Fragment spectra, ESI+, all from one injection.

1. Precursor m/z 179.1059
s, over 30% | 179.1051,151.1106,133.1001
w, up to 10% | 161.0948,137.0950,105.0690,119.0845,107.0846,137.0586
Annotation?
Composition C11H15O2+; not identified further. It comes off at 6.5 min.
Annotated peaks: 105.0690: C8H9+ (C3H6O2 lost) | 119.0845: C9H11+ (C2H4O2 lost) | 133.1001: C10H13+ (CH2O2 lost) | 137.0950: C9H13O+ (C2H2O lost) | 151.1106: C10H15O+ (CO lost) | 161.0948: C11H13O+ (H2O lost) | 179.1051: precursor

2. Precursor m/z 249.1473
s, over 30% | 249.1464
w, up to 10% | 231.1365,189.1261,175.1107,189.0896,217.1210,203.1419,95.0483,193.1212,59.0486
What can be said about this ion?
Composition C15H21O3+; not identified further. It comes off at 6.7 min.
Annotated peaks: 59.0486: C3H7O+ | 95.0483: C6H7O+ | 175.1107: C12H15O+ (C3H6O2 lost) | 189.0896: C12H13O2+ (C3H8O lost) | 189.1261: C13H17O+ (C2H4O2 lost) | 193.1212: C12H17O2+ (C3H4O lost) | 203.1419: C14H19O+ (CH2O2 lost) | 217.1210: C14H17O2+ (CH4O lost) | 231.1365: C15H19O2+ (H2O lost) | 249.1464: precursor

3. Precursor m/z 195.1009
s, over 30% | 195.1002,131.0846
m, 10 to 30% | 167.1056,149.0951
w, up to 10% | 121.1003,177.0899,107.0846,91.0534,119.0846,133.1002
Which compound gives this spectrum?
Composition C11H15O3+; not identified further. It comes off at 6.8 min.
Annotated peaks: 91.0534: C7H7+ | 107.0846: C8H11+ (C3H4O3 lost) | 119.0846: C9H11+ (C2H4O3 lost) | 121.1003: C9H13+ (C2H2O3 lost) | 131.0846: C10H11+ (CH2O2 + H2O lost) | 133.1002: C10H13+ (CH2O3 lost) | 149.0951: C10H13O+ (CH2O2 lost) | 167.1056: C10H15O2+ (CO lost) | 177.0899: C11H13O2+ (H2O lost) | 195.1002: precursor

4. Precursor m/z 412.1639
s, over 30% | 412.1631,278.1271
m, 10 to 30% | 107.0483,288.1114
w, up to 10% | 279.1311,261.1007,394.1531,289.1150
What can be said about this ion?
Coelenteramide, C25H21N3O3, [M+H]+, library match (level 2). SMILES c1nc(N=C(O)Cc2ccc(O)cc2)c(Cc2ccccc2)nc1-c1ccc(O)cc1. Belongs to Benzenoids / Benzene and substituted derivatives. It comes off at 6.9 min.
Annotated peaks: 107.0483: C7H7O+ hydroxybenzyl | 261.1007: C17H13N2O+ from *c1ncc(-c2ccc(O)cc2)nc1Cc1ccccc1 | 278.1271: C17H16N3O+ | 288.1114: C18H14N3O+ | 394.1531: C25H20N3O2+ (H2O lost) | 412.1631: precursor

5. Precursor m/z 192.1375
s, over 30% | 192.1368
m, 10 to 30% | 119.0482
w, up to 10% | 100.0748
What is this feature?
Composition C12H18NO+; not identified further. Likely class: Benzene and substituted derivatives. It comes off at 6.9 min.
Annotated peaks: 100.0748: C5H10NO+ (C7H8 lost) | 119.0482: C8H7O+ (C4H11N lost) | 192.1368: precursor

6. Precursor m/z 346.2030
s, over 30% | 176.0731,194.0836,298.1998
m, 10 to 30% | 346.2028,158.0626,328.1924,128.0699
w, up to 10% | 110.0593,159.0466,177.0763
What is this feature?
Tentative composition C17H32NO4S+. It comes off at 7.1 min.
Annotated peaks: 110.0593: C6H8NO+ | 128.0699: C6H10NO2+ | 158.0626: C7H12NOS+ | 159.0466: C7H11O2S+ | 176.0731: C7H14NO2S+ | 194.0836: C7H16NO3S+ | 298.1998: C16H28NO4+ (CH4S lost) | 328.1924: C17H30NO3S+ (H2O lost) | 346.2028: precursor

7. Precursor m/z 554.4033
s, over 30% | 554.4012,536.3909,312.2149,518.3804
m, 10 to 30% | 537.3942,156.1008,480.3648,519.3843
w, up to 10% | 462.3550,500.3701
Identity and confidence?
C31H56NO7+; most likely C31H55NO7 as [M+H]+. No structure assigned. It comes off at 7.2 min.
Annotated peaks: 156.1008: C8H14NO2+ | 312.2149: C17H30NO4+ | 462.3550: C28H48NO4+ (C3H8O3 lost) | 480.3648: C28H50NO5+ (C3H6O2 lost) | 500.3701: C31H50NO4+ (3 H2O lost) | 518.3804: C31H52NO5+ (2 H2O lost) | 536.3909: C31H54NO6+ (H2O lost) | 554.4012: precursor

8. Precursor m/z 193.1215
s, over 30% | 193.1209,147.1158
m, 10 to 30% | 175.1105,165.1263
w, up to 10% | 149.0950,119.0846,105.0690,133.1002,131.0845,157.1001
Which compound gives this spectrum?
Composition C12H17O2+; not identified further. It comes off at 7.3 min.
Annotated peaks: 105.0690: C8H9+ (C4H8O2 lost) | 119.0846: C9H11+ (C3H6O2 lost) | 131.0845: C10H11+ (C2H6O2 lost) | 133.1002: C10H13+ (C2H4O2 lost) | 147.1158: C11H15+ (CH2O2 lost) | 149.0950: C10H13O+ (C2H4O lost) | 165.1263: C11H17O+ (CO lost) | 175.1105: C12H15O+ (H2O lost) | 193.1209: precursor

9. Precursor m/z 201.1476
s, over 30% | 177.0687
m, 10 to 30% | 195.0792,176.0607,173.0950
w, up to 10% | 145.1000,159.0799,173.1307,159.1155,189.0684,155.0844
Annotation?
Not annotated. It comes off at 7.6 min.

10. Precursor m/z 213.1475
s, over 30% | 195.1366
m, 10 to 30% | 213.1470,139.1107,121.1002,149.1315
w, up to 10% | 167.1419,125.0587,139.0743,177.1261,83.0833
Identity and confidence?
C12H21O3+; most likely C12H20O3 as [M+H]+. No structure assigned. It comes off at 7.6 min.
Annotated peaks: 121.1002: C9H13+ (C3H8O3 lost) | 125.0587: C7H9O2+ (C5H12O lost) | 139.0743: C8H11O2+ (C4H10O lost) | 139.1107: C9H15O+ (C3H6O2 lost) | 149.1315: C11H17+ (CH2O2 + H2O lost) | 167.1419: C11H19O+ (CH2O2 lost) | 177.1261: C12H17O+ (2 H2O lost) | 195.1366: C12H19O2+ (H2O lost) | 213.1470: precursor

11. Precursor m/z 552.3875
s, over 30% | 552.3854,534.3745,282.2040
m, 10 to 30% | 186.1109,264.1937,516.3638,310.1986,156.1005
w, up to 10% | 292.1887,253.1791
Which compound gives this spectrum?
Composition C31H54NO7+; not identified further. It comes off at 7.7 min.
Annotated peaks: 156.1005: C8H14NO2+ | 186.1109: C9H16NO3+ | 264.1937: C16H26NO2+ | 282.2040: C16H28NO3+ | 292.1887: C17H26NO3+ | 310.1986: C17H28NO4+ | 516.3638: C31H50NO5+ (2 H2O lost) | 534.3745: C31H52NO6+ (H2O lost) | 552.3854: precursor

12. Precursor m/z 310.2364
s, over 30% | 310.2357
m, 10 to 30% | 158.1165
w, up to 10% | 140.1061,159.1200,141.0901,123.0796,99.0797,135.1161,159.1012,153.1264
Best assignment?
Composition C18H32NO3+; not identified further. It comes off at 7.9 min.
Annotated peaks: 99.0797: C6H11O+ | 123.0796: C8H11O+ | 140.1061: C8H14NO+ | 141.0901: C8H13O2+ | 158.1165: C8H16NO2+ | 310.2357: precursor

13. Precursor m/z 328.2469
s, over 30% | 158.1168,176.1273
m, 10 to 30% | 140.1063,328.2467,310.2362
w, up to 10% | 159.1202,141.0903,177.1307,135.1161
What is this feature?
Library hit: CC(C)CC1NC(=O)CCCCCCCC(C)OC(=O)CC1O; C18H33NO4; [M+H]+. It comes off at 7.9 min.
Annotated peaks: 135.1161: C10H15+ | 140.1063: C8H14NO+ | 158.1168: C8H16NO2+ | 176.1273: C8H18NO3+ | 310.2362: C18H32NO3+ (H2O lost) | 328.2467: precursor

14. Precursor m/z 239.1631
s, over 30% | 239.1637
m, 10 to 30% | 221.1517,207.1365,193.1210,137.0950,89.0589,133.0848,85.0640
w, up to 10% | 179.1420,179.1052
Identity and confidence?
Composition C14H23O3+; not identified further. It comes off at 7.9 min.
Annotated peaks: 85.0640: C5H9O+ | 137.0950: C9H13O+ | 179.1052: C11H15O2+ (C3H8O lost) | 179.1420: C12H19O+ (C2H4O2 lost) | 193.1210: C12H17O2+ (C2H6O lost) | 207.1365: C13H19O2+ (CH4O lost) | 221.1517: C14H21O2+ (H2O lost) | 239.1637: precursor

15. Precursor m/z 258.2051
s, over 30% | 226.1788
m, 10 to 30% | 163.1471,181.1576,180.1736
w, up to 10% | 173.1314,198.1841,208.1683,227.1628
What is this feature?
C14H28NO3+; most likely C14H27NO3 as [M+H]+. No structure assigned. Likely class: Fatty Acyls. It comes off at 8.0 min.
Annotated peaks: 163.1471: C12H19+ (C2H9NO3 lost) | 173.1314: C13H17+ (CH11NO3 lost) | 180.1736: C12H22N+ (C2H6O3 lost) | 181.1576: C12H21O+ (C2H7NO2 lost) | 198.1841: C12H24NO+ (C2H4O2 lost) | 208.1683: C13H22NO+ (CH6O2 lost) | 226.1788: C13H24NO2+ (CH4O lost)
Candidates for C14H27NO3 [M+H]+, with the chance of each: COC(=O)CCCCCCCCCCCC(N)=O (in silico) (0.09) | 14-amino-14-oxotetradecanoic acid, NC(=O)CCCCCCCCCCCCC(=O)O (in silico) (0.03) | something else (0.88)

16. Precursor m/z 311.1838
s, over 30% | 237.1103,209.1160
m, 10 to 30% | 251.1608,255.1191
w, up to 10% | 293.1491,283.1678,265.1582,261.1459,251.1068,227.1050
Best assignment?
Composition C17H27O5+; not identified further. Another ion of the same compound would help confirm this. It comes off at 8.1 min.
Annotated peaks: 209.1160: C12H17O3+ | 227.1050: C15H15O2+ (C2H12O3 lost) | 237.1103: C13H17O4+ (C4H10O lost) | 261.1459: C16H21O3+ (CH6O2 lost)

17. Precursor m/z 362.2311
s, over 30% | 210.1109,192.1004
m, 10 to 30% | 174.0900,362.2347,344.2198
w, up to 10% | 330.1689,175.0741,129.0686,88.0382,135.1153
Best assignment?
C21H32NO4+; most likely C21H31NO4 as [M+H]+. No structure assigned. It comes off at 8.1 min.
Annotated peaks: 129.0686: C10H9+ | 174.0900: C11H12NO+ | 175.0741: C11H11O2+ | 192.1004: C11H14NO2+ | 210.1109: C11H16NO3+ | 344.2198: C21H30NO3+ (H2O lost)

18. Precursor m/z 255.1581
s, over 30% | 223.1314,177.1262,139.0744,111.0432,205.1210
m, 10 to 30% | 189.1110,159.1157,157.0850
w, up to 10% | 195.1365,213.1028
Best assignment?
Composition C14H23O4+; not identified further. It comes off at 8.1 min.
Annotated peaks: 111.0432: C6H7O2+ | 139.0744: C8H11O2+ | 157.0850: C8H13O3+ (C6H10O lost) | 159.1157: C12H15+ (C2H8O4 lost) | 177.1262: C12H17O+ (C2H6O3 lost) | 189.1110: C9H17O4+ (C5H6 lost) | 195.1365: C12H19O2+ (C2H4O2 lost) | 205.1210: C13H17O2+ (CH6O2 lost) | 223.1314: C13H19O3+ (CH4O lost)

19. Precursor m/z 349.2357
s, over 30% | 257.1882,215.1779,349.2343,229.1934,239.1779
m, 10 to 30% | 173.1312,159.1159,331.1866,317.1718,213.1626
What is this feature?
C21H33O4+; most likely C21H32O4 as [M+H]+. No structure assigned. It comes off at 8.2 min.
Annotated peaks: 159.1159: C12H15+ | 173.1312: C13H17+ | 213.1626: C16H21+ | 215.1779: C16H23+ | 229.1934: C17H25+ | 239.1779: C18H23+ | 257.1882: C18H25O+ (C3H8O3 lost) | 349.2343: precursor

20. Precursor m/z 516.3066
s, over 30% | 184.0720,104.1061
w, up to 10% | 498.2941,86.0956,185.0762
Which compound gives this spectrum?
LPC 18:4, C26H46NO7P, [M+H]+; lysophosphatidylcholine by its class-specific fragments. It comes off at 8.4 min.
Annotated peaks: 104.1061: C5H14NO+ | 184.0720: C5H15NO4P+

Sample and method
Source given for the study: environmental samples
Acquired on: LTQ Orbitrap Elite
Material: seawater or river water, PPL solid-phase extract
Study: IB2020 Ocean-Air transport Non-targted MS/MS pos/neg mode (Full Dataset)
